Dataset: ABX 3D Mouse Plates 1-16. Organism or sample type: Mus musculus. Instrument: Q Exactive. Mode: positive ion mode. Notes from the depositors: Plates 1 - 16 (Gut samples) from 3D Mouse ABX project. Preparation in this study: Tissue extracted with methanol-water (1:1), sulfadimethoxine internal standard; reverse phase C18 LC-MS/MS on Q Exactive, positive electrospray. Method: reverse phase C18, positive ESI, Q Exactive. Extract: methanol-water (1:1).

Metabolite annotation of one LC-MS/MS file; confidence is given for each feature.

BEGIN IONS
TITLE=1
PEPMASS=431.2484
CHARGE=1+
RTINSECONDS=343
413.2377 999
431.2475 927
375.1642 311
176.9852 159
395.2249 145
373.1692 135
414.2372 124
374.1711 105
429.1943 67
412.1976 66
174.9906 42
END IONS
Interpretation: No annotation.

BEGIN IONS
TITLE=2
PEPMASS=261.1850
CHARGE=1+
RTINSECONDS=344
261.1853 999 C17H25O2+ (precursor)
133.1015 425 C10H13+
201.1642 322 C15H21+ (C2H4O2 lost)
119.0856 299 C9H11+
147.1169 279 C11H15+
161.1326 240 C12H17+
243.2101 239
228.0484 228
105.0703 226 C8H9+
107.0857 218 C8H11+
95.0858 203 C7H11+
145.1019 181 C11H13+
225.1643 170 C17H21+ (2 H2O lost)
159.1176 168 C12H15+
135.1171 162 C10H15+
93.0701 162 C7H9+
229.0520 162
81.0703 157 C6H9+
257.1069 155
101.0598 144 C5H9O2+
121.1015 137 C9H13+
239.0946 124
END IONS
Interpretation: The ion is C17H25O2+. Estimated probability 1.00.

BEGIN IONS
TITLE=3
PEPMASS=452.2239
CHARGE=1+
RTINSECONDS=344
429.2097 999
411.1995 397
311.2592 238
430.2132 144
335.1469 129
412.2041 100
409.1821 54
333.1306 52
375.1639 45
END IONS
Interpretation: No annotation.

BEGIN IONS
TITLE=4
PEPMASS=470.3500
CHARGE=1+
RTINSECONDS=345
85.0287 999 C4H5O2+
470.3470 967 C26H48NO6+ (precursor)
429.2081 757
411.1987 472
60.0813 283 C3H10N+
121.1014 210 C9H13+
135.1169 159 C10H15+
277.2166 158 C18H29O2+
93.0700 113 C7H9+
95.0857 107 C7H11+
81.0700 106 C6H9+
379.2487 93
430.2149 91
147.1170 63 C11H15+
335.1467 61
149.1325 55 C11H17+
144.1023 54 C7H14NO2+
361.2393 48
133.1012 47 C10H13+
107.0862 46 C8H11+
307.1156 46
69.0703 44 C5H9+
END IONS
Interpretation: Fragments are those of a acylcarnitine. Mass fits CAR 19:2;O2, C26H47NO6, as [M+H]+. Only the carbons, unsaturation and extra oxygens of the chain are known.

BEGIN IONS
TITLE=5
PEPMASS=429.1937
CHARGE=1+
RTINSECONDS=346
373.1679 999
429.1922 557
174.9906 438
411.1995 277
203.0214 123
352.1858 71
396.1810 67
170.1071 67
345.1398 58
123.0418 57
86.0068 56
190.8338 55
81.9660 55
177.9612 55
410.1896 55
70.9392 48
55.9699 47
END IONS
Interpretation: Unknown.

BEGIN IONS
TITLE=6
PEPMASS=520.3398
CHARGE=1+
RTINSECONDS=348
184.0737 999 C5H15NO4P+
104.1072 199 C5H14NO+
86.0967 133 C5H12N+
185.0775 46
125.0003 44 C2H6O4P+
END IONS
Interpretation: LPC 18:2, C26H50NO7P, [M+H]+; lysophosphatidylcholine by its class-specific fragments. Double-bond position and branching are not determined.

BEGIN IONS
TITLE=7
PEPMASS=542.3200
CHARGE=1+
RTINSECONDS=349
104.1072 999 C5H14NO+
146.9820 686 C2H5NaO4P+
483.2494 678 C23H41NaO7P+ (C3H9N lost)
86.0968 346 C5H12N+
542.3224 79 C26H50NNaO7P+ (precursor)
184.0745 60
143.1369 55
429.2219 55
144.0258 54
388.9356 49
188.0975 47
102.0301 44
END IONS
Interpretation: Likely formula C26H50NO7P ([M+Na]+, ion C26H50NNaO7P+). Class: Glycerophospholipids. Estimated probability 0.97.

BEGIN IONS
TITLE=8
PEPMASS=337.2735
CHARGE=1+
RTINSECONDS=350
337.2764 999 C21H37O3+ (precursor)
81.0702 741 C6H9+
95.0857 740 C7H11+
67.0547 470 C5H7+
69.0703 447 C5H9+
109.1015 338 C8H13+
83.0859 255 C6H11+
93.0700 249 C7H9+
57.0340 226 C3H5O+
55.0549 196 C4H7+
97.1014 193 C7H13+
107.0859 178 C8H11+
123.1171 172 C9H15+
133.1012 138 C10H13+
121.1015 132 C9H13+
79.0545 106 C6H7+
135.1168 100 C10H15+
119.0858 100 C9H11+
147.1171 90 C11H15+
91.0543 84 C7H7+
149.1326 83 C11H17+
161.1325 81 C12H17+
END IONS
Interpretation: The ion is C21H37O3+. Estimated probability 1.00.

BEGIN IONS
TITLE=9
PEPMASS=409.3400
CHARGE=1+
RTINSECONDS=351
84.0810 999 C5H10N+
409.3454 213 C24H45N2O3+ (precursor)
130.0865 127 C6H12NO2+
129.1026 67
346.3115 65 C23H40NO+ (CH5NO2 lost)
147.1135 63 C6H15N2O2+
END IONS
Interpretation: Likely formula C24H44N2O3 ([M+H]+, ion C24H45N2O3+). Estimated probability 0.99.

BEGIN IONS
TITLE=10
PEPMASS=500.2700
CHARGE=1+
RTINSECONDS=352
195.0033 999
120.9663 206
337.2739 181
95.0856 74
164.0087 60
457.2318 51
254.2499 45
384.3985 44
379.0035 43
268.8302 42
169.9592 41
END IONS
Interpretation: Unassigned.

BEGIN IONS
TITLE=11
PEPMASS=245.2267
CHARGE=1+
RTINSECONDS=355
245.2268 999 C18H29+ (precursor)
133.1013 265 C10H13+
161.1328 264 C12H17+ (C6H12 lost)
121.1014 233 C9H13+
95.0857 191 C7H11+
147.1175 181 C11H15+ (C7H14 lost)
81.0701 165 C6H9+
175.1486 157 C13H19+ (C5H10 lost)
119.0857 153 C9H11+
93.0701 153 C7H9+
107.0858 136 C8H11+
163.1481 136 C12H19+ (C6H10 lost)
135.1171 129 C10H15+
109.1011 124 C8H13+
149.1329 112 C11H17+ (C7H12 lost)
189.1650 107 C14H21+ (C4H8 lost)
105.0704 104 C8H9+
91.0545 103 C7H7+
67.0547 100 C5H7+
235.8965 79
69.0702 74 C5H9+
79.0544 62 C6H7+
END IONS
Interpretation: The ion is C18H29+. Estimated probability 1.00.

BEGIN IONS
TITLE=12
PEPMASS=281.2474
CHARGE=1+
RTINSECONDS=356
69.0704 999 C5H9+
95.0858 976 C7H11+
83.0858 967 C6H11+
81.0701 956 C6H9+
97.1014 816 C7H13+
109.1015 698 C8H13+
67.0547 530 C5H7+
263.2365 472 C18H31O+ (H2O lost)
121.1016 461 C9H13+
281.2492 450 C18H33O2+ (precursor)
55.0548 450 C4H7+
135.1167 376 C10H15+
123.1169 373 C9H15+
245.2279 371 C18H29+ (2 H2O lost)
111.1172 340 C8H15+
107.0859 331 C8H11+
133.1016 326 C10H13+
149.1327 296 C11H17+
147.1171 288 C11H15+
57.0704 267 C4H9+
93.0701 258 C7H9+
175.1486 221
END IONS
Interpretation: The ion is C18H33O2+. Class: Fatty Acyls. Estimated probability 1.00.
